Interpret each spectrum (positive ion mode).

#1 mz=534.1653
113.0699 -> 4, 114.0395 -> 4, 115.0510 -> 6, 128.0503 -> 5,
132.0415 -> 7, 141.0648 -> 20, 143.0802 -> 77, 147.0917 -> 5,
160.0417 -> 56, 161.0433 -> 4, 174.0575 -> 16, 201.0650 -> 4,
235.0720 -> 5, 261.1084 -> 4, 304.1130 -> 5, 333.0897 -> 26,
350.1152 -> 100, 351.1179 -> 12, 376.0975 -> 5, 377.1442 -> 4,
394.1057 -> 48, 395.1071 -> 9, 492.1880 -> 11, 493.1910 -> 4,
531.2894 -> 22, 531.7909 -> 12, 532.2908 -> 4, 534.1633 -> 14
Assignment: C23H28N5O8S+; most likely C23H27N5O8S as [M+H]+. No structure assigned. It comes off at 209 s.
Annotated peaks: 534.1633 C23H28N5O8S+ (precursor) | 394.1057 C17H20N3O6S+ loss of C6H8N2O2 | 350.1152 C16H20N3O4S+ loss of C7H8N2O4 | 333.0897 C16H17N2O4S+ | 235.0720 C11H11N2O4+ | 174.0575 C7H12NO2S+ | 160.0417 C6H10NO2S+ | 147.0917 C9H11N2+ | 141.0648 C6H9N2O2+ | 115.0510 C4H7N2O2+ | 113.0699 C5H9N2O+

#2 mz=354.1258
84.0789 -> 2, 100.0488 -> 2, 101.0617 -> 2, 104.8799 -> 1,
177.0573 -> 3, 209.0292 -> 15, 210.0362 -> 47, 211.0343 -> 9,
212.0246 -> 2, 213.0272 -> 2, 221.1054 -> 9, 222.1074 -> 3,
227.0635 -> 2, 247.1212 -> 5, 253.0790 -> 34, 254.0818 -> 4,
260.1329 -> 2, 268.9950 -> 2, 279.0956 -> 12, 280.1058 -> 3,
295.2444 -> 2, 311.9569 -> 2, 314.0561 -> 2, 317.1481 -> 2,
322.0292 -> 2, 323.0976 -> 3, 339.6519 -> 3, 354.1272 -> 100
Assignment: C19H20N3O2S+; most likely C19H19N3O2S as [M+H]+. No structure assigned. It comes off at 209 s.
Candidates for C19H19N3O2S [M+H]+, with the chance of each: 0.21 O=C(O)CN1CCN(C2=Nc3ccccc3Sc3ccccc32)CC1 (in silico) | 0.79 other
Annotated peaks: 354.1272 C19H20N3O2S+ (precursor) | 280.1058 C16H14N3O2+ loss of C3H6S | 279.0956 C17H15N2S+ loss of C2H5NO2 | 253.0790 C15H13N2S+ loss of C4H7NO2 | 247.1212 C17H15N2+ loss of C2H5NO2S | 210.0362 C13H8NS+ loss of C6H12N2O2 | 209.0292 C13H7NS+•

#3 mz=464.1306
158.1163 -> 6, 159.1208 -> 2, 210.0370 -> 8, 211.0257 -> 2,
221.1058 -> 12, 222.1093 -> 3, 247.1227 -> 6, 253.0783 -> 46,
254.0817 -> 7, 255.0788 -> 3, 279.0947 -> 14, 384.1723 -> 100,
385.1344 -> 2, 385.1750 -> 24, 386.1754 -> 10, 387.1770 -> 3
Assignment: C21H26N3O5S2+; most likely C21H25N3O5S2 as [M+H]+. No structure assigned. It comes off at 214 s.
Candidates for C21H25N3O5S2 [M+H]+, with the chance of each: 0.24 O=S(=O)(O)OCCOCCN1CCN(C2=Nc3ccccc3Sc3ccccc32)CC1 (in silico) | 0.76 other
Annotated peaks: 384.1723 C21H26N3O2S+ loss of SO3 | 279.0947 C17H15N2S+ loss of C4H11NO5S | 253.0783 C15H13N2S+ | 247.1227 C17H15N2+ | 221.1058 C15H13N2+ | 158.1163 C8H16NO2+

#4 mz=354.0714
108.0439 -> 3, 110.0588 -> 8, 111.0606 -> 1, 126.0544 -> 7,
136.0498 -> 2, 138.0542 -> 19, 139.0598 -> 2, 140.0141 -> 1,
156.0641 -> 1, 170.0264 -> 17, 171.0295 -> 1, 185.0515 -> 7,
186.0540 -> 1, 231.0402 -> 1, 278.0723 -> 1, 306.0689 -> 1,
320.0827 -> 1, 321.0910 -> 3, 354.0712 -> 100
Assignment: Level 2: 4'-O-Demethyl pantoprazole sulfide | C15H13F2N3O3S | [M+H]+ | c1(CSc2nc3ccc(OC(F)F)cc3[nH]2)[nH]ccc(=O)c1OC. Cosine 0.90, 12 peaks. It comes off at 215 s.
Annotated peaks: 354.0712 C15H14F2N3O3S+ (precursor) | 321.0910 C15H13F2N3O3+• | 320.0827 C15H12F2N3O3+ loss of H2S | 306.0689 C14H10F2N3O3+ loss of CH4S | 231.0402 C9H9F2N2OS+ loss of C6H5NO2 | 170.0264 C7H8NO2S+ loss of C8H6F2N2O | 138.0542 C7H8NO2+ | 126.0544 C6H8NO2+ | 110.0588 C6H8NO+ | 108.0439 C6H6NO+

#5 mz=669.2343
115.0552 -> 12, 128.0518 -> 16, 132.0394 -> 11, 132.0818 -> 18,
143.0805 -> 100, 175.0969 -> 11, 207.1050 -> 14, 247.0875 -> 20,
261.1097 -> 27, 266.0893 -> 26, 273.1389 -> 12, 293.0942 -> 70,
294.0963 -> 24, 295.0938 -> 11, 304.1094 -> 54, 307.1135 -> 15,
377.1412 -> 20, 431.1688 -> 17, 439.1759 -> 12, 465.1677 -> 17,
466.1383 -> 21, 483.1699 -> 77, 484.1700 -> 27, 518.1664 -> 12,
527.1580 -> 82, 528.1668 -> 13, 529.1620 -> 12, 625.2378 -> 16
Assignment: Unknown. It comes off at 243 s.

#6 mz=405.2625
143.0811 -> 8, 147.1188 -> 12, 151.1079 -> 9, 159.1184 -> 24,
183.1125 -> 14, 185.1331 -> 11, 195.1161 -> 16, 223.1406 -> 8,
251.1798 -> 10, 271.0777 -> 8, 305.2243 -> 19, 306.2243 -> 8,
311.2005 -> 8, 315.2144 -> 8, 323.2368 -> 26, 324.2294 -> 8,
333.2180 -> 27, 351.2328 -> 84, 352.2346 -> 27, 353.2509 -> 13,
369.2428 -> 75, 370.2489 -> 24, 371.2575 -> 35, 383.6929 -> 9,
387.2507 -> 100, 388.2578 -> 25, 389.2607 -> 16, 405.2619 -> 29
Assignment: C24H37O5+; most likely C24H36O5 as [M+H]+. No structure assigned. It comes off at 255 s.
Candidates for C24H36O5 [M+H]+, with the chance of each: 0.05 3alpha-Hydroxy-1,7-dioxo-5beta-cholan-24-oic Acid, CC(CCC(=O)O)C1CCC2C3C(=O)CC4CC(O)CC(=O)C4(C)C3CCC12C | 0.05 CC(CCC(=O)O)C1CCC2C3C(=O)C(O)C4CC(=O)CCC4(C)C3CCC12C | 0.90 other
Annotated peaks: 405.2619 C24H37O5+ (precursor) | 388.2578 C24H36O4+• | 387.2507 C24H35O4+ loss of H2O | 369.2428 C24H33O3+ loss of 2 H2O | 351.2328 C24H31O2+ loss of 3 H2O | 323.2368 C23H31O+ loss of CH6O4 | 315.2144 C17H31O5+ loss of C7H6 | 311.2005 C21H27O2+ loss of C3H10O3 | 305.2243 C23H29+ loss of CH8O5 | 195.1161 C15H15+ | 185.1331 C14H17+

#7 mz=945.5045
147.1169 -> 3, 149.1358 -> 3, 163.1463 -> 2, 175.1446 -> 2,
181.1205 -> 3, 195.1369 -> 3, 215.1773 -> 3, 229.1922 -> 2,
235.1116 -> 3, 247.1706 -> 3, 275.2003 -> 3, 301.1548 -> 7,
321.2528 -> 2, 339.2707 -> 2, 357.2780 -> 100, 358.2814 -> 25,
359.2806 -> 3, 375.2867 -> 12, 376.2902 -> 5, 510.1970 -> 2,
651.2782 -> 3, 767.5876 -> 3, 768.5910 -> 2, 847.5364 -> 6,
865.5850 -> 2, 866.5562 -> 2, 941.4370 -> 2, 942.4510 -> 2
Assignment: Composition C48H81O14S2+; not identified further. Class: Steroids and steroid derivatives. It comes off at 272 s.
Candidates for C24H40O7S [2M+H]+, with the chance of each: 0.13 Ursodeoxycholic acid 3-sulfate, CC(CCC(=O)O)C1CCC2C3C(O)CC4CC(OS(=O)(=O)O)CCC4(C)C3CCC12C | 0.12 CC(CCC(=O)O)C1CCC2C3CCC4CC(OS(=O)(=O)O)CCC4(C)C3CC(O)C12C | 0.06 deoxycholic acid 12-sulfate, CC(CCC(=O)O)C1CCC2C3CCC4CC(O)CCC4(C)C3CC(OS(=O)(=O)O)C12C | 0.04 Chenodeoxycholic acid sulfate, CC(CCC(=O)O)C1CCC2C3C(OS(=O)(=O)O)CC4CC(O)CCC4(C)C3CCC12C | 0.65 other
Annotated peaks: 847.5364 C48H79O10S+ loss of H2O4S | 375.2867 C24H39O3+ | 357.2780 C24H37O2+

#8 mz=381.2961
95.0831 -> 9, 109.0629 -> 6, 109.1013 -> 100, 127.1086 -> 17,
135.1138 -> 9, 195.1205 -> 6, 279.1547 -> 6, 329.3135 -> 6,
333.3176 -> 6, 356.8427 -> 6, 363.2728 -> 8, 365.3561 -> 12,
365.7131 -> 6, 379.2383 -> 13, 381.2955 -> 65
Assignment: Composition C21H42NaO4+; not identified further. This ion alone may not settle the call. It comes off at 470 s.
Annotated peaks: 381.2955 C21H42NaO4+ (precursor) | 109.1013 C8H13+ | 109.0629 C5H10NaO+

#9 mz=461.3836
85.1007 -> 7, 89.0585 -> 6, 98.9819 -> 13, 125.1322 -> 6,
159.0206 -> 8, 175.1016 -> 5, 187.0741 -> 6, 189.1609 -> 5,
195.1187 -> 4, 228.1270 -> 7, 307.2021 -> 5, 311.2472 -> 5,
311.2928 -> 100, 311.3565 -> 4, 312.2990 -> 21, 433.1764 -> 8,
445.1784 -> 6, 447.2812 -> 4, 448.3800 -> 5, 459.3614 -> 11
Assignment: C26H53O6+; most likely C26H52O6 as [M+H]+. No structure assigned. Class: Fatty Acyls. It comes off at 490 s.
Candidates for C26H52O6 [M+H]+, with the chance of each: 0.30 2-[2-[2-(2-hydroxyethoxy)ethoxy]ethoxy]ethyl octadecanoate, CCCCCCCCCCCCCCCCCC(=O)OCCOCCOCCOCCO | 0.70 other
Annotated peaks: 311.2928 C20H39O2+ loss of C6H14O4 | 125.1322 C9H17+ | 85.1007 C6H13+

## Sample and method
Sample origin: Homo sapiens
Mass spectrometer: maXis
Study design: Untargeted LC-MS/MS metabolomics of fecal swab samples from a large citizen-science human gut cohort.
Material: feces
Extract: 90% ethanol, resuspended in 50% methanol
Project: AmericanGut3K dataset
